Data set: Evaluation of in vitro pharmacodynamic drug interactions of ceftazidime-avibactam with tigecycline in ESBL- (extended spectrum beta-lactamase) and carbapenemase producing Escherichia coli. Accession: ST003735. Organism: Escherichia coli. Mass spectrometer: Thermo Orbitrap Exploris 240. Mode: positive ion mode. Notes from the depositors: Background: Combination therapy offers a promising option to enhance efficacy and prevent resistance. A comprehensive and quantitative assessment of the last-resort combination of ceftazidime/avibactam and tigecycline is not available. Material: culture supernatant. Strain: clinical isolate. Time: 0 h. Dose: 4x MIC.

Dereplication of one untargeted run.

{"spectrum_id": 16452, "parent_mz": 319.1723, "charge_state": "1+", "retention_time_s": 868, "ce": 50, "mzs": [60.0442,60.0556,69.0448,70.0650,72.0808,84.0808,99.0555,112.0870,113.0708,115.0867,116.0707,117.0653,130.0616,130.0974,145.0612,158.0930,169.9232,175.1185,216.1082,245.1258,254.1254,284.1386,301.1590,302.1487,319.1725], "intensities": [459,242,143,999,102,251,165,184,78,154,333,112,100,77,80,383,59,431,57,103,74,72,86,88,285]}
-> C11H23N6O5+; most likely C11H22N6O5 as [M+H]+. No structure assigned.
Annotated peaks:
- 319.1725 C11H23N6O5+ (precursor)
- 254.1254 C10H16N5O3+
- 216.1082 C7H14N5O3+
- 175.1185 C6H15N4O2+
- 158.0930 C6H12N3O2+
- 145.0612 C5H9N2O3+
- 130.0974 C5H12N3O+
- 130.0616 C4H8N3O2+
- 117.0653 C4H9N2O2+
- 116.0707 C5H10NO2+
- 115.0867 C5H11N2O+
- 113.0708 C5H9N2O+
- 112.0870 C5H10N3+
- 99.0555 C4H7N2O+
- 84.0808 C5H10N+
- 72.0808 C4H10N+
- 70.0650 C4H8N+
- 69.0448 C3H5N2+
- 60.0442 C2H6NO+
Structure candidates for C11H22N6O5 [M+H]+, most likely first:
- Gly-Ser-Arg, NCC(=O)NC(CO)C(=O)NC(CCCN=C(N)N)C(=O)O, p=36%
- something else, p=64%

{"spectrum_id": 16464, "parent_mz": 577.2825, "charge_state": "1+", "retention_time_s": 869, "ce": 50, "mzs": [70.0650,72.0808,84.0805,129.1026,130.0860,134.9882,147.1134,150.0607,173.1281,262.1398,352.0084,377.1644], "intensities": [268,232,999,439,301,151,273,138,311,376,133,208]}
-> C23H41N6O11+; most likely C23H40N6O11 as [M+H]+. No structure assigned.
Annotated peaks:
- 262.1398 C10H20N3O5+
- 173.1281 C8H17N2O2+
- 147.1134 C6H15N2O2+
- 130.0860 C6H12NO2+
- 129.1026 C6H13N2O+
- 84.0805 C5H10N+
- 72.0808 C4H10N+
- 70.0650 C4H8N+
Structure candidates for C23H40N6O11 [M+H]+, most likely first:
- CC(C)C(NC(=O)C(N)C(C)O)C(=O)NC(CC(=O)O)C(=O)NC(CC(=O)O)C(=O)NC(CCCCN)C(=O)O (in silico), p=16%
- something else, p=84%

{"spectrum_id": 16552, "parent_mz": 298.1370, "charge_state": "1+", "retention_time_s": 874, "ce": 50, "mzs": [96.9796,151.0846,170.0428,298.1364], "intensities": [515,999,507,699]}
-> C11H21N3NaO5+; most likely C11H21N3O5 as [M+Na]+. No structure assigned. Class: Carboxylic acids and derivatives. This ion alone may not settle the call.
Annotated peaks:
- 298.1364 C11H21N3NaO5+ (precursor)
- 170.0428 C5H9NNaO4+
- 151.0846 C6H12N2NaO+

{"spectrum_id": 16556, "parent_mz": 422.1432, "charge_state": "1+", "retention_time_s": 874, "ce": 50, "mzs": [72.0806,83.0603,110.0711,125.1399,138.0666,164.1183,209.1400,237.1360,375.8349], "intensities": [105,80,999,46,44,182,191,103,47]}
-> C14H25N5O8P+; most likely C14H24N5O8P as [M+H]+. No structure assigned.
Annotated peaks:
- 237.1360 C9H22N2O3P+
- 209.1400 C10H17N4O+
- 164.1183 C9H14N3+
- 138.0666 C6H8N3O+
- 110.0711 C5H8N3+
- 83.0603 C4H7N2+
- 72.0806 C4H10N+
Structure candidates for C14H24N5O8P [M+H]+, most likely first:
- CC(C)C(NC(=O)C(N)Cc1cnc[nH]1)C(=O)NC(COP(=O)(O)O)C(=O)O (in silico), p=20%
- something else, p=80%

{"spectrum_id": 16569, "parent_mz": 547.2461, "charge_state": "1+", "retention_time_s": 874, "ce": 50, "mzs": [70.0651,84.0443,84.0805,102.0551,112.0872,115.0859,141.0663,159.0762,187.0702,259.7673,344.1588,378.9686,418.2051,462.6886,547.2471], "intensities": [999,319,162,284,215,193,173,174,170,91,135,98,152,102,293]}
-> C20H35N8O10+; most likely C20H34N8O10 as [M+H]+. No structure assigned.
Annotated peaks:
- 547.2471 C20H35N8O10+ (precursor)
- 418.2051 C15H28N7O7+
- 159.0762 C6H11N2O3+
- 141.0663 C6H9N2O2+
- 115.0859 C5H11N2O+
- 112.0872 C5H10N3+
- 102.0551 C4H8NO2+
- 84.0805 C5H10N+
- 84.0443 C4H6NO+
- 70.0651 C4H8N+

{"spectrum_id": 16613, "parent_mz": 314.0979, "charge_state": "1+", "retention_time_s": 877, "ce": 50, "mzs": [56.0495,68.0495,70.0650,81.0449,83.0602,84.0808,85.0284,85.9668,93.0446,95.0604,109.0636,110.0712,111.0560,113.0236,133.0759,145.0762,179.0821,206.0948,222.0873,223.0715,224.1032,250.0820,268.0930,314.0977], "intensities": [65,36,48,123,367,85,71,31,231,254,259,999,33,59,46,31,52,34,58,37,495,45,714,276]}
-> C12H16N3O7+; most likely C12H15N3O7 as [M+H]+. No structure assigned.
Annotated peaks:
- 314.0977 C12H16N3O7+ (precursor)
- 268.0930 C11H14N3O5+
- 250.0820 C11H12N3O4+
- 224.1032 C10H14N3O3+
- 222.0873 C10H12N3O3+
- 179.0821 C9H11N2O2+
- 133.0759 C8H9N2+
- 113.0236 C5H5O3+
- 110.0712 C5H8N3+
- 109.0636 C5H7N3+•
- 95.0604 C5H7N2+
- 93.0446 C5H5N2+
- 85.0284 C4H5O2+
- 84.0808 C5H10N+
- 83.0602 C4H7N2+
- 81.0449 C4H5N2+
- 70.0650 C4H8N+
- 56.0495 C3H6N+

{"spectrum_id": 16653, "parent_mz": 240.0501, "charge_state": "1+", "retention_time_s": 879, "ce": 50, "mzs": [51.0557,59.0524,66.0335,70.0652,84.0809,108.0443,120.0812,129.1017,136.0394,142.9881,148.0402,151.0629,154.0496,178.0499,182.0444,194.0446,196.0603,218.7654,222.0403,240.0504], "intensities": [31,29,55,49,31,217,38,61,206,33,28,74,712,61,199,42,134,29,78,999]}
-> C10H10NO6+; most likely C10H9NO6 as [M+H]+. No structure assigned.
Annotated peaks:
- 240.0504 C10H10NO6+ (precursor)
- 222.0403 C10H8NO5+
- 196.0603 C9H10NO4+
- 194.0446 C9H8NO4+
- 182.0444 C8H8NO4+
- 178.0499 C9H8NO3+
- 154.0496 C7H8NO3+
- 151.0629 C8H9NO2+•
- 136.0394 C7H6NO2+
- 108.0443 C6H6NO+
- 66.0335 C4H4N+

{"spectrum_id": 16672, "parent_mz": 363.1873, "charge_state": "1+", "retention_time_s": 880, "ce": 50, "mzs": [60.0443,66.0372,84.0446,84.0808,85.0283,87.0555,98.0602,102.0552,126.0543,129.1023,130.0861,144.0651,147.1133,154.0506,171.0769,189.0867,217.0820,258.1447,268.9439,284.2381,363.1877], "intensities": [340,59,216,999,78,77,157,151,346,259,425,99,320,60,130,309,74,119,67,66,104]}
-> C14H27N4O7+; most likely C14H26N4O7 as [M+H]+. No structure assigned.
Annotated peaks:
- 363.1877 C14H27N4O7+ (precursor)
- 258.1447 C11H20N3O4+
- 217.0820 C8H13N2O5+
- 189.0867 C7H13N2O4+
- 171.0769 C7H11N2O3+
- 154.0506 C7H8NO3+
- 147.1133 C6H15N2O2+
- 144.0651 C6H10NO3+
- 130.0861 C6H12NO2+
- 129.1023 C6H13N2O+
- 126.0543 C6H8NO2+
- 102.0552 C4H8NO2+
- 98.0602 C5H8NO+
- 87.0555 C3H7N2O+
- 85.0283 C4H5O2+
- 84.0808 C5H10N+
- 84.0446 C4H6NO+
- 60.0443 C2H6NO+
Structure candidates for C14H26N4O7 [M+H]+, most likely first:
- Ser-Glu-Lys, NCCCCC(NC(=O)C(CCC(=O)O)NC(=O)C(N)CO)C(=O)O, p=44%
- something else, p=56%

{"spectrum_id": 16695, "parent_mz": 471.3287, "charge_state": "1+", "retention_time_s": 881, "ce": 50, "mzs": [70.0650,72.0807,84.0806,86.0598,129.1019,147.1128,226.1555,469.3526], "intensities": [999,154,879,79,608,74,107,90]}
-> C22H43N6O5+; most likely C22H42N6O5 as [M+H]+. No structure assigned.
Annotated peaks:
- 226.1555 C11H20N3O2+
- 147.1128 C6H15N2O2+
- 129.1019 C6H13N2O+
- 86.0598 C4H8NO+
- 84.0806 C5H10N+
- 72.0807 C4H10N+
- 70.0650 C4H8N+
Structure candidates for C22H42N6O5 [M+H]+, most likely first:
- CC(C)C(NC(=O)C(CCCCN)NC(=O)C1CCCN1)C(=O)NC(CCCCN)C(=O)O (in silico), p=20%
- something else, p=80%

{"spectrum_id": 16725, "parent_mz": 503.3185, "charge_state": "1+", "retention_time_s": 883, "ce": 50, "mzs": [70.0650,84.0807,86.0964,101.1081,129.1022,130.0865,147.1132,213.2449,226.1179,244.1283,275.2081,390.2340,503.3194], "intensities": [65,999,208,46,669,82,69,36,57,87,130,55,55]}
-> C22H43N6O7+; most likely C22H42N6O7 as [M+H]+. No structure assigned. Class: Polypeptides.
Annotated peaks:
- 503.3194 C22H43N6O7+ (precursor)
- 390.2340 C16H32N5O6+
- 275.2081 C12H27N4O3+
- 244.1283 C10H18N3O4+
- 226.1179 C10H16N3O3+
- 147.1132 C6H15N2O2+
- 130.0865 C6H12NO2+
- 129.1022 C6H13N2O+
- 101.1081 C5H13N2+
- 86.0964 C5H12N+
- 84.0807 C5H10N+
- 70.0650 C4H8N+
Structure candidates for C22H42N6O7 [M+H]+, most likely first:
- CCC(C)C(N)C(=O)NC(CC(=O)O)C(=O)NC(CCCCN)C(=O)NC(CCCCN)C(=O)O (in silico), p=9%
- CC(C)CC(N)C(=O)NC(CC(=O)O)C(=O)NC(CCCCN)C(=O)NC(CCCCN)C(=O)O (in silico), p=3%
- something else, p=88%

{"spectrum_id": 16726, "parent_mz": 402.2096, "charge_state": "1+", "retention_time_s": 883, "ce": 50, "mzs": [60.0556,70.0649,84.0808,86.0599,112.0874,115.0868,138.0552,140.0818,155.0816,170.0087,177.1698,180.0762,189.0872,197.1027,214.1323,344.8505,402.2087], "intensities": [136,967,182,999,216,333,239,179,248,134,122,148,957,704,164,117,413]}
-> C15H28N7O6+; most likely C15H27N7O6 as [M+H]+. No structure assigned.
Annotated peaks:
- 402.2087 C15H28N7O6+ (precursor)
- 189.0872 C7H13N2O4+
- 180.0762 C8H10N3O2+
- 170.0087 C6H4NO5+
- 155.0816 C7H11N2O2+
- 140.0818 C6H10N3O+
- 138.0552 C7H8NO2+
- 115.0868 C5H11N2O+
- 112.0874 C5H10N3+
- 86.0599 C4H8NO+
- 84.0808 C5H10N+
- 70.0649 C4H8N+
Structure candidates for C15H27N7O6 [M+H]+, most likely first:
- N=C(N)NCCCC(NC(=O)CN)C(=O)N1CC(O)CC1C(=O)NCC(=O)O (in silico), p=17%
- something else, p=83%

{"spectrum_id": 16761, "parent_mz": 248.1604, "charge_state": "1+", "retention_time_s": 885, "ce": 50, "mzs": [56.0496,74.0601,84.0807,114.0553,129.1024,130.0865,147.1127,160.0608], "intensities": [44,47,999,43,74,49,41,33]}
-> C10H22N3O4+; most likely C10H21N3O4 as [M+H]+. No structure assigned. Class: Carboxylic acids and derivatives.
Annotated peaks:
- 147.1127 C6H15N2O2+
- 130.0865 C6H12NO2+
- 129.1024 C6H13N2O+
- 114.0553 C5H8NO2+
- 84.0807 C5H10N+
- 74.0601 C3H8NO+
- 56.0496 C3H6N+
Structure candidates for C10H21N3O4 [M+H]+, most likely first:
- Lysyl threonine, CC(O)C(NC(=O)C(N)CCCCN)C(=O)O, p=31%
- Thr-Lys, CC(O)C(N)C(=O)NC(CCCCN)C(=O)O, p=5%
- something else, p=64%

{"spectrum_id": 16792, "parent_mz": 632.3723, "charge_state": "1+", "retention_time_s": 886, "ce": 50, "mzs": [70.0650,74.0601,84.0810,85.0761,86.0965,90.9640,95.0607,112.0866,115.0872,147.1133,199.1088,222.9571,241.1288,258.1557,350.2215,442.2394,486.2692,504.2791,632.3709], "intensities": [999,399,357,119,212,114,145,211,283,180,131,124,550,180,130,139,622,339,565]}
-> C26H50N9O9+; most likely C26H49N9O9 as [M+H]+. No structure assigned.
Annotated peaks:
- 632.3709 C26H50N9O9+ (precursor)
- 442.2394 C18H32N7O6+
- 258.1557 C10H20N5O3+
- 147.1133 C6H15N2O2+
- 115.0872 C5H11N2O+
- 112.0866 C5H10N3+
- 95.0607 C5H7N2+
- 86.0965 C5H12N+
- 85.0761 C4H9N2+
- 84.0810 C5H10N+
- 74.0601 C3H8NO+
- 70.0650 C4H8N+

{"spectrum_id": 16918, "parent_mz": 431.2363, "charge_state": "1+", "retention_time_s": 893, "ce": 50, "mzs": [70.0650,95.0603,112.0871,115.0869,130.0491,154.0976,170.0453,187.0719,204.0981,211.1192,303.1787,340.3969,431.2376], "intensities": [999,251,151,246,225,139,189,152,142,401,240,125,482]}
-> C16H31N8O6+; most likely C16H30N8O6 as [M+H]+. No structure assigned.
Annotated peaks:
- 431.2376 C16H31N8O6+ (precursor)
- 211.1192 C9H15N4O2+
- 154.0976 C7H12N3O+
- 130.0491 C5H8NO3+
- 115.0869 C5H11N2O+
- 112.0871 C5H10N3+
- 95.0603 C5H7N2+
- 70.0650 C4H8N+

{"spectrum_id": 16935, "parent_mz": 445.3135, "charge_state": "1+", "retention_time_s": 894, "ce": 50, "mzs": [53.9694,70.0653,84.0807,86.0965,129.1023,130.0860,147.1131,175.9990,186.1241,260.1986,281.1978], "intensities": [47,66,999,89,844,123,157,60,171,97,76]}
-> C20H41N6O5+; most likely C20H40N6O5 as [M+H]+. No structure assigned.
Annotated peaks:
- 281.1978 C14H25N4O2+
- 186.1241 C8H16N3O2+
- 147.1131 C6H15N2O2+
- 130.0860 C6H12NO2+
- 129.1023 C6H13N2O+
- 86.0965 C5H12N+
- 84.0807 C5H10N+
- 70.0653 C4H8N+
Structure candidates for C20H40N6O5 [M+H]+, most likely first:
- CC(C)CC(NC(=O)CNC(=O)C(N)CCCCN)C(=O)NC(CCCCN)C(=O)O (in silico), p=6%
- CC(C)CC(NC(=O)C(CCCCN)NC(=O)CN)C(=O)NC(CCCCN)C(=O)O (in silico), p=5%
- something else, p=89%

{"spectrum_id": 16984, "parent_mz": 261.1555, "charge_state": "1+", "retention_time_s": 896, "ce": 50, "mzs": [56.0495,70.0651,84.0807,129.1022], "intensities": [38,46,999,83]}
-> C10H21N4O4+; most likely C10H20N4O4 as [M+H]+. No structure assigned. Class: Carboxylic acids and derivatives.
Annotated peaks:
- 129.1022 C6H13N2O+
- 84.0807 C5H10N+
- 70.0651 C4H8N+

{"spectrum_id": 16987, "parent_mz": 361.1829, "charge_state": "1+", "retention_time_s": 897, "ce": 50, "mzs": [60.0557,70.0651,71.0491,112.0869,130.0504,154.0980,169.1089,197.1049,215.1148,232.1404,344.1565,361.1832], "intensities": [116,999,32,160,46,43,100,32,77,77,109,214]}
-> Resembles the [M+H]+ spectrum of Arg-gly-asp (N=C(N)NCCCC(N)C(=O)NCC(=O)NC(CC(=O)O)C(=O)O, m/z 347.1674); the precursor differs by +CH2. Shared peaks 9, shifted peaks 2. Formula C13H24N6O6, [M+H]+. Reads as one more CH2 (methylated form or homolog). The scaffold is a hypothesis.
Annotated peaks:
- 361.1832 C13H25N6O6+ (precursor)
- 344.1565 C13H22N5O6+
- 232.1404 C8H18N5O3+
- 169.1089 C7H13N4O+
- 154.0980 C7H12N3O+
- 112.0869 C5H10N3+
- 71.0491 C4H7O+
- 70.0651 C4H8N+

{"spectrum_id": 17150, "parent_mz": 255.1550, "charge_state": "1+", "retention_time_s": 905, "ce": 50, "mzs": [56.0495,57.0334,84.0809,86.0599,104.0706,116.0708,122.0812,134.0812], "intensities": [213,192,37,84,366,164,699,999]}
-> C9H23N2O6+; most likely C9H22N2O6 as [M+H]+. No structure assigned.
Annotated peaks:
- 134.0812 C5H12NO3+
- 122.0812 C4H12NO3+
- 116.0708 C5H10NO2+
- 104.0706 C4H10NO2+
- 86.0599 C4H8NO+
- 57.0334 C3H5O+
- 56.0495 C3H6N+
Structure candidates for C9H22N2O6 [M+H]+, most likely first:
- OCC(CO)(CO)NCNC(CO)(CO)CO (in silico), p=21%
- something else, p=79%

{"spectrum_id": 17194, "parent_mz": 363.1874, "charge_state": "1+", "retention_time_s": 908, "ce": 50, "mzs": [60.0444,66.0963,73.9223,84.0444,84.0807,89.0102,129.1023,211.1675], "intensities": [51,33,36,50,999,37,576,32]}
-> C14H27N4O7+; most likely C14H26N4O7 as [M+H]+. No structure assigned.
Annotated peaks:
- 129.1023 C6H13N2O+
- 84.0807 C5H10N+
- 84.0444 C4H6NO+
- 60.0444 C2H6NO+

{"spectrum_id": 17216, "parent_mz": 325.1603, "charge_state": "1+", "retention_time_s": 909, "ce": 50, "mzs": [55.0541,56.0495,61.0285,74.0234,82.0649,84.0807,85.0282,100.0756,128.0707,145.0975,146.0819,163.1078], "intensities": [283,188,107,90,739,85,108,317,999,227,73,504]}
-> C12H25N2O8+; most likely C12H24N2O8 as [M+H]+. No structure assigned.
Annotated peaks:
- 163.1078 C6H15N2O3+
- 146.0819 C6H12NO3+
- 145.0975 C6H13N2O2+
- 128.0707 C6H10NO2+
- 100.0756 C5H10NO+
- 85.0282 C4H5O2+
- 84.0807 C5H10N+
- 82.0649 C5H8N+
- 74.0234 C2H4NO2+
- 61.0285 C2H5O2+
- 56.0495 C3H6N+
- 55.0541 C4H7+
Structure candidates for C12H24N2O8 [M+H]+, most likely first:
- 5-(beta-galactosyloxy)-lysine, NCC(CCC(N)C(=O)O)OC1OC(CO)C(O)C(O)C1O, p=45%
- something else, p=55%
